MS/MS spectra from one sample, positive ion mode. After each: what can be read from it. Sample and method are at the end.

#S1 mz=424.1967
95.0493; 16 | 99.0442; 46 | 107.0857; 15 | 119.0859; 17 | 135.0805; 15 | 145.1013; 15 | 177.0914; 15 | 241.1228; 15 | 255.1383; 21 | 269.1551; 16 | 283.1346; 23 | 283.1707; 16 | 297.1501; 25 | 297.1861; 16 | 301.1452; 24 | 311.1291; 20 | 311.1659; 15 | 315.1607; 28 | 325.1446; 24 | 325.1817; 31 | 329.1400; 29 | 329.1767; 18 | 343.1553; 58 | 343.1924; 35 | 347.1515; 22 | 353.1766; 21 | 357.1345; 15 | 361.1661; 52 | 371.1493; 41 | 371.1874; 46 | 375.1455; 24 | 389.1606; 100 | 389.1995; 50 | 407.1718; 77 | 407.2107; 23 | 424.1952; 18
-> Main product ions: 407.1718 C21H27O8+, 389.1606 C21H25O7+, 343.1553 C20H23O5+. Likely formula C21H26O8 ([M+NH4]+, ion C21H30NO8+). Confidence 0.94. Observed at 393 s.

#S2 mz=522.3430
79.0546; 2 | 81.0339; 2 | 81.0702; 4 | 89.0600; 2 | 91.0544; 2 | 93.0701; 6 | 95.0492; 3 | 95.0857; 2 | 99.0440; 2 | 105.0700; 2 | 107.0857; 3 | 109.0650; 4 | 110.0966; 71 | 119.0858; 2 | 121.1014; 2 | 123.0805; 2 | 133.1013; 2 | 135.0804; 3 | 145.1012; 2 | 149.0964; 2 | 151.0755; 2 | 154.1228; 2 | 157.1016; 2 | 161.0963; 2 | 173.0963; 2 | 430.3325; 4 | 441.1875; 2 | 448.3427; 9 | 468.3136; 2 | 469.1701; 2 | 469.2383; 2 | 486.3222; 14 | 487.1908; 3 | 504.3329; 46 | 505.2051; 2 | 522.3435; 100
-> Ion formula C29H48NO7+; adduct and structure open. Confidence 1.00. Observed at 393 s.

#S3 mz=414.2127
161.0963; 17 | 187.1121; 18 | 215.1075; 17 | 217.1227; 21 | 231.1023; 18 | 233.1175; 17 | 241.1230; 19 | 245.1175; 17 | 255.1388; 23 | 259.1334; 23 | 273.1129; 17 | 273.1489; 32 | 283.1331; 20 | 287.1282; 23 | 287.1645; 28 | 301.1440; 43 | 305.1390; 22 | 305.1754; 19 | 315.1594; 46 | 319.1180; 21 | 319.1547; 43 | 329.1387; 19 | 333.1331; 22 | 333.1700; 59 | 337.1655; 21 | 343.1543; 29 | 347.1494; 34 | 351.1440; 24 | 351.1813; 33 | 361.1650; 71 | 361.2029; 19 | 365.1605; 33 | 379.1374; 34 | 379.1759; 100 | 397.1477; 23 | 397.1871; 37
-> Fragment formulas: 379.1759 C20H27O7+, 361.1650 C20H25O6+, 333.1700 C19H25O5+, 319.1547 C18H23O5+, 315.1594 C19H23O4+, 301.1440 C18H21O4+. Likely formula C20H28O8 ([M+NH4]+, ion C20H32NO8+). Confidence 0.98. Observed at 394 s.

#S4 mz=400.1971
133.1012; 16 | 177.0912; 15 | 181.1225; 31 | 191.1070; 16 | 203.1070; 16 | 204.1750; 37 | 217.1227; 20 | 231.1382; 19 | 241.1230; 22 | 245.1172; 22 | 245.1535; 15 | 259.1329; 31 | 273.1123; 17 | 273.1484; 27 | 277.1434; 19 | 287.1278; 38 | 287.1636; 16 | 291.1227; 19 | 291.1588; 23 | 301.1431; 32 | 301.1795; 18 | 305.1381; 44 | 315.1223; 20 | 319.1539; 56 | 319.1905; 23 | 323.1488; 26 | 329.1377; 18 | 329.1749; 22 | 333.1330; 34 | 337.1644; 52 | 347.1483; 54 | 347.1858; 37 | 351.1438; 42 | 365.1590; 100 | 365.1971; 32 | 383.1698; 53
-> Ion formula C19H30NO8+; adduct and structure open. Confidence 1.00. Observed at 395 s.

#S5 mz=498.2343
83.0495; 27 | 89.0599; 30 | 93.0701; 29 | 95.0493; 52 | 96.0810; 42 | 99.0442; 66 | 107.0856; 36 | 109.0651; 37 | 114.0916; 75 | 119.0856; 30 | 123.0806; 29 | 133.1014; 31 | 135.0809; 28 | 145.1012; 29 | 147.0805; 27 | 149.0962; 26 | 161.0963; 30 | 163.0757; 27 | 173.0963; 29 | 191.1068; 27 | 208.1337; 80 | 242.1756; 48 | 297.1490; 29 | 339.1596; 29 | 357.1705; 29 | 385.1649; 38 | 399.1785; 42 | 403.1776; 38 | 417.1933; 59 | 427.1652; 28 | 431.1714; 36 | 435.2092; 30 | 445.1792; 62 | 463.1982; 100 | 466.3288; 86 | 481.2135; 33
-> Ion formula C24H36NO10+; adduct and structure open. Confidence 0.99. Observed at 395 s.

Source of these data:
Source given for the study: environmental samples
Acquired on: Q Exactive
Study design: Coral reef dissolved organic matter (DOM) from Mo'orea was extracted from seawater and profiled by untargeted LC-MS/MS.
Setting: coral reef, Mo'orea
Material: seawater DOM (PPL extract)
Method: Q Exactive LC-MS/MS, PPL extract
Title: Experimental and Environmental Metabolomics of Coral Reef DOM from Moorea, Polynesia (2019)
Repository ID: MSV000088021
